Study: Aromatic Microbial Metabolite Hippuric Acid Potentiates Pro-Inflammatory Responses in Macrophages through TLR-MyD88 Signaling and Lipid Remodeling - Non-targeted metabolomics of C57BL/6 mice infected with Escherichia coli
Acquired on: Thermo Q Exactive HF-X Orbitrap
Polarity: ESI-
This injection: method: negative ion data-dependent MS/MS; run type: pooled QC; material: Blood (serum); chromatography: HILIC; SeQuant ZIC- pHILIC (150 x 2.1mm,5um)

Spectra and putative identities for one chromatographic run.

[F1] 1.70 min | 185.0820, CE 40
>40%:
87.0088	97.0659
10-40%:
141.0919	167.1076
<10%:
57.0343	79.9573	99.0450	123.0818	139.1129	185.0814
The ion is C9H13O4-. Confidence 0.99.
Fragment ions: 185.0814 C9H13O4- precursor | 141.0919 C8H13O2- | 123.0818 C8H11O- | 99.0450 C5H7O2- | 97.0659 C6H9O- | 87.0088 C3H3O3- | 57.0343 C3H5O-

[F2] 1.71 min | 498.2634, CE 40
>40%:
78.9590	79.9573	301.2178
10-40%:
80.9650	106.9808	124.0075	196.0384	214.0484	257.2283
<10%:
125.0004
The ion is C25H41NO7P-. Class: Glycerophospholipids. Confidence 0.99.
Fragment ions: 301.2178 C20H29O2- | 257.2283 C19H29- | 214.0484 C5H13NO6P- | 196.0384 C5H11NO5P- | 125.0004 C2H6O4P- | 78.9590 O3P-

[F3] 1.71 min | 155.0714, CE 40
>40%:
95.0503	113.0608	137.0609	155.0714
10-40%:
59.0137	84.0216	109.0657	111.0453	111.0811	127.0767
The ion is C8H11O3-. Confidence 1.00.
Fragment ions: 155.0714 C8H11O3- precursor | 137.0609 C8H9O2- | 127.0767 C7H11O2- | 113.0608 C6H9O2- | 111.0811 C7H11O- | 111.0453 C6H7O2- | 109.0657 C7H9O- | 95.0503 C6H7O- | 59.0137 C2H3O2-

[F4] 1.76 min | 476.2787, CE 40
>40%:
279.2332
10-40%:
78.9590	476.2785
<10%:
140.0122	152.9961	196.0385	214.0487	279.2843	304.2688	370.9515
lysophosphatidylethanolamine; LPE 18:2; C23H44NO7P; [M-H]-.
Fragment ions: 476.2785 C23H43NO7P- precursor | 279.2332 C18H31O2- | 196.0385 C5H11NO5P- | 140.0122 C2H7NO4P- | 78.9590 O3P-

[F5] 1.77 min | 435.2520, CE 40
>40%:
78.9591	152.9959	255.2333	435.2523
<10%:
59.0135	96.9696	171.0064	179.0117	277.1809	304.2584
The ion is C21H40O7P-. Confidence 1.00.
Fragment ions: 435.2523 C21H40O7P- precursor | 255.2333 C16H31O2- | 179.0117 C5H8O5P- | 152.9959 C3H6O5P- | 96.9696 H2O4P- | 78.9591 O3P-

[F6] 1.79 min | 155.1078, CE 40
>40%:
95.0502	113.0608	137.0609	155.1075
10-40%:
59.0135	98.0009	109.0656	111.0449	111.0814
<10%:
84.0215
Ion C9H15O2-, likely [M-H]- of C9H16O2; structure open. Confidence 0.98.
Fragment ions: 155.1075 C9H15O2- precursor | 113.0608 C6H9O2- | 111.0814 C7H11O- | 111.0449 C6H7O2- | 109.0656 C7H9O- | 95.0502 C6H7O- | 59.0135 C2H3O2-
Possible structures for C9H16O2 [M-H]- (probability): Allyl hexanoate, C=CCOC(=O)CCCCC 0.08 | not listed 0.92

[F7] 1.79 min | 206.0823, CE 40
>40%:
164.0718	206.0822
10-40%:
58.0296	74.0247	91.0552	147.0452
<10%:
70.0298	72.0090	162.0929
N-acetylphenylalanine, C11H13NO3, [M-H]-, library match (level 2). SMILES c1(CC(NC(C)=O)C(=O)O)ccccc1.
Fragment ions: 206.0822 C11H12NO3- precursor | 164.0718 C9H10NO2- | 162.0929 C10H12NO- | 147.0452 C9H7O2- (*C(Cc1ccccc1)C(=O)O) | 91.0552 C7H7- (*Cc1ccccc1) | 72.0090 C2H2NO2- | 70.0298 C3H4NO- | 58.0296 C2H4NO-

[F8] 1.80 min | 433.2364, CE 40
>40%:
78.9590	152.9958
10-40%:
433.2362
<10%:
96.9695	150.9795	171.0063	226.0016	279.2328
Ion C21H38O7P-, likely [M-H]- of C21H39O7P; structure open. Confidence 1.00.
Fragment ions: 433.2362 C21H38O7P- precursor | 152.9958 C3H6O5P- | 96.9695 H2O4P- | 78.9590 O3P-

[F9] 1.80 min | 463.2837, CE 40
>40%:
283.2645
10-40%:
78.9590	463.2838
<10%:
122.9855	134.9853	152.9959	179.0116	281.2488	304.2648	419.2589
Ion C23H44O7P-, likely [M-H]- of C23H45O7P; structure open. Confidence 0.96.
Fragment ions: 463.2838 C23H44O7P- precursor | 283.2645 C18H35O2- | 179.0116 C5H8O5P- | 152.9959 C3H6O5P- | 78.9590 O3P-

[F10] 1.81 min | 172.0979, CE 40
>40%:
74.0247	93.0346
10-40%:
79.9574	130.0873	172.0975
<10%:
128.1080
Ion C8H14NO3-, likely [M-H]- of C8H15NO3; structure open. Confidence 0.99.
Fragment ions: 172.0975 C8H14NO3- precursor | 130.0873 C6H12NO2- | 128.1080 C7H14NO- | 93.0346 C6H5O- | 74.0247 C2H4NO2-
Possible structures for C8H15NO3 [M-H]- (probability): N-acetyl-l-leucine, CC(=O)NC(CC(C)C)C(=O)O 0.38 | N-acetyl-d-norleucine, CCCCC(NC(C)=O)C(=O)O 0.09 | N-Acetyl-allo-isoleucine, CCC(C)C(NC(C)=O)C(=O)O 0.08 | not listed 0.45

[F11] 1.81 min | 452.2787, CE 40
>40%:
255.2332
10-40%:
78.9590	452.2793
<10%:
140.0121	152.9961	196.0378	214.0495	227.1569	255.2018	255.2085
lysophosphatidylethanolamine; LPE 16:0; C21H44NO7P; [M-H]-. The spectrum gives chain length, not branching or attachment site.
Fragment ions: 452.2793 C21H43NO7P- precursor | 255.2332 C16H31O2- | 196.0378 C5H11NO5P- | 140.0121 C2H7NO4P- | 78.9590 O3P-

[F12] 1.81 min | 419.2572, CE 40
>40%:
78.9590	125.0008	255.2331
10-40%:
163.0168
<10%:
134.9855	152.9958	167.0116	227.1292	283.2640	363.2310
Best ion formula, uncertain: C21H40O6P-. Confidence 0.58.
Fragment ions: 363.2310 C18H36O5P- | 283.2640 C18H35O2- | 255.2331 C16H31O2- | 163.0168 C5H8O4P- | 134.9855 C3H4O4P- | 125.0008 C2H6O4P- | 78.9590 O3P-

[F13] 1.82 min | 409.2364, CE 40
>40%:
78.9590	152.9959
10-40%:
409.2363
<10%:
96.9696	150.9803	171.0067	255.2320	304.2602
The ion is C19H38O7P-. Confidence 1.00.
Fragment ions: 409.2363 C19H38O7P- precursor | 152.9959 C3H6O5P- | 96.9696 H2O4P- | 78.9590 O3P-

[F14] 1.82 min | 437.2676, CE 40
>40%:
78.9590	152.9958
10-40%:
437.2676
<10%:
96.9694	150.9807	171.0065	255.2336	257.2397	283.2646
[M-H]- of LPA 18:0, C21H43O7P; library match, given at the level the spectrum supports.
Fragment ions: 437.2676 C21H42O7P- precursor | 283.2646 C18H35O2- | 171.0065 C3H8O6P- | 152.9958 C3H6O5P- | 150.9807 C3H4O5P- | 96.9694 H2O4P- | 78.9590 O3P-

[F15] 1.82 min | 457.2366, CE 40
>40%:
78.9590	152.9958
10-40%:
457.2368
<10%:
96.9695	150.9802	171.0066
The ion is C23H38O7P-. Class: Glycerophospholipids. Confidence 0.98.
Fragment ions: 457.2368 C23H38O7P- precursor | 152.9958 C3H6O5P- | 96.9695 H2O4P- | 78.9590 O3P-

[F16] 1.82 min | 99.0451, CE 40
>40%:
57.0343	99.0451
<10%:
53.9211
The ion is C5H7O2-. Possibly formed in the source. Confidence 0.96.
Fragment ions: 99.0451 C5H7O2- precursor | 57.0343 C3H5O-

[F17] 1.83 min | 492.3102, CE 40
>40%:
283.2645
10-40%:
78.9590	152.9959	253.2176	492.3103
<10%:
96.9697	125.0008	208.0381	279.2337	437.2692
Formula C24H48NO7P ([M-H]-), rings plus double bonds: 2. No structure assigned.
Fragment ions: 492.3103 C24H47NO7P- precursor | 283.2645 C18H35O2- | 253.2176 C16H29O2- | 208.0381 C6H11NO5P- | 152.9959 C3H6O5P- | 78.9590 O3P-

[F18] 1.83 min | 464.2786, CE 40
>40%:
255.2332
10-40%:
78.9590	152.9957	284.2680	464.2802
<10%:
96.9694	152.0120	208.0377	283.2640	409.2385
Ion C22H43NO7P-, likely [M-H]- of C22H44NO7P; structure open. Class: Glycerophospholipids. Confidence 0.76.
Fragment ions: 464.2802 C22H43NO7P- precursor | 283.2640 C18H35O2- | 255.2332 C16H31O2- | 208.0377 C6H11NO5P- | 152.9957 C3H6O5P- | 78.9590 O3P-

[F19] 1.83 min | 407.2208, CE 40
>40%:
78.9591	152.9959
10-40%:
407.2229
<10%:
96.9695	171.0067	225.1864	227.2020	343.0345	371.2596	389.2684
Lipid LPA 16:1 (C19H37O7P, [M-H]-); chains and positions are not fixed. Confidence 0.95.
Fragment ions: 407.2229 C19H36O7P- precursor | 225.1864 C14H25O2- | 152.9959 C3H6O5P- | 78.9591 O3P-

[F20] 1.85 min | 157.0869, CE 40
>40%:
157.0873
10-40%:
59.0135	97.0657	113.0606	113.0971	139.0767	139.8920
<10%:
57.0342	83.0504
The ion is C8H13O3-. Confidence 0.99.
Fragment ions: 157.0873 C8H13O3- precursor | 139.0767 C8H11O2- | 113.0971 C7H13O- | 113.0606 C6H9O2- | 97.0657 C6H9O- | 83.0504 C5H7O- | 59.0135 C2H3O2- | 57.0342 C3H5O-

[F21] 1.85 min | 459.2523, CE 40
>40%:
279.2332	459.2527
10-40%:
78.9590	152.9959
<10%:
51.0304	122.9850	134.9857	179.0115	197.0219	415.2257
Best ion formula, uncertain: C23H40O7P-. Confidence 0.50.
Fragment ions: 459.2527 C23H40O7P- precursor | 279.2332 C18H31O2- | 179.0115 C5H8O5P- | 152.9959 C3H6O5P- | 78.9590 O3P-

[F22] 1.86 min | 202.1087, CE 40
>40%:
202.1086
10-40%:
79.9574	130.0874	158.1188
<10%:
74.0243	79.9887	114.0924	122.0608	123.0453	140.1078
Ion C9H16NO4-, likely [M-H]- of C9H17NO4; structure open. Confidence 0.95.
Fragment ions: 202.1086 C9H16NO4- precursor | 158.1188 C8H16NO2- | 140.1078 C8H14NO- | 130.0874 C6H12NO2- | 123.0453 C7H7O2- | 122.0608 C7H8NO- | 114.0924 C6H12NO- | 74.0243 C2H4NO2-

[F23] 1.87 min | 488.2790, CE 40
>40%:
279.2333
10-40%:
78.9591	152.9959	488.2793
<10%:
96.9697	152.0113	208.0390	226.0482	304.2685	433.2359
Formula only (level 4): C24H44NO7P, [M-H]-.
Fragment ions: 488.2793 C24H43NO7P- precursor | 279.2333 C18H31O2- | 208.0390 C6H11NO5P- | 152.9959 C3H6O5P- | 78.9591 O3P-

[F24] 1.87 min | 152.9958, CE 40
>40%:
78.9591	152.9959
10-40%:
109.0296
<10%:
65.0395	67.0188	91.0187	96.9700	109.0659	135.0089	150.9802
The ion is C3H6O5P-. Possibly formed in the source. Confidence 1.00.
Fragment ions: 152.9959 C3H6O5P- precursor | 96.9700 H2O4P- | 78.9591 O3P-

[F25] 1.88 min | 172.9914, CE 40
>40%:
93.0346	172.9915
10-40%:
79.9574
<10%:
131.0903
[M-H]- of C6H6O4S: Phenylsulfate, O=S(=O)(O)Oc1ccccc1. Class: Organic sulfuric acids and derivatives. Confidence 0.94.
Fragment ions: 172.9915 C6H5O4S- precursor | 93.0346 C6H5O- (*Oc1ccccc1)
Possible structures for C6H6O4S [M-H]- (probability): Phenylsulfate, O=S(=O)(O)Oc1ccccc1 0.94 | not listed 0.06

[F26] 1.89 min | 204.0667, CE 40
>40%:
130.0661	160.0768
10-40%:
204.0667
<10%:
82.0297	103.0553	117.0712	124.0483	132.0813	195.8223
The ion is C11H10NO3-. Confidence 1.00.
Fragment ions: 204.0667 C11H10NO3- precursor | 160.0768 C10H10NO- | 132.0813 C9H10N- | 130.0661 C9H8N- | 117.0712 C9H9- | 103.0553 C8H7- | 82.0297 C4H4NO-

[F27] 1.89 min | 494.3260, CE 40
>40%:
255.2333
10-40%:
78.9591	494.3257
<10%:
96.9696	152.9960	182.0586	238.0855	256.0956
The ion is C24H49NO7P-. Confidence 0.99.
Fragment ions: 494.3257 C24H49NO7P- precursor | 255.2333 C16H31O2- | 238.0855 C8H17NO5P- | 78.9591 O3P-

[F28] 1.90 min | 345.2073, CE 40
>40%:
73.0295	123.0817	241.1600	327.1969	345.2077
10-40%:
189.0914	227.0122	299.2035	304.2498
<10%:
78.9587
Level 3: C21H30O4 | [M-H]- | Corticosterone or isomer | CC12CCC(=O)C=C1CCC1C2C(O)CC2(C)C(C(=O)CO)CCC12.
Fragment ions: 345.2077 C21H29O4- precursor | 327.1969 C21H27O3- | 241.1600 C17H21O- | 189.0914 C12H13O2- | 123.0817 C8H11O- | 73.0295 C3H5O2-

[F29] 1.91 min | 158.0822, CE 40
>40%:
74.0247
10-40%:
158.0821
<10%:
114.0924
Ion C7H12NO3-, likely [M-H]- of C7H13NO3; structure open. Confidence 0.94.
Fragment ions: 158.0821 C7H12NO3- precursor | 114.0924 C6H12NO- | 74.0247 C2H4NO2-
Possible structures for C7H13NO3 [M-H]- (probability): Isovalerylglycine, CC(C)CC(=O)NCC(=O)O 0.16 | 2-methylbutyrylglycine, CCC(C)C(=O)NCC(=O)O 0.11 | Gly-C5:0, CCCCC(=O)NCC(=O)O 0.03 | not listed 0.70

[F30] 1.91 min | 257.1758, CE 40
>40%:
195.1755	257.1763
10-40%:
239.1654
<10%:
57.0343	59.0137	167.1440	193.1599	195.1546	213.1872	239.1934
The ion is C14H25O4-. Confidence 1.00.
Fragment ions: 257.1763 C14H25O4- precursor | 239.1654 C14H23O3- | 195.1755 C13H23O- | 193.1599 C13H21O- | 167.1440 C11H19O- | 57.0343 C3H5O-
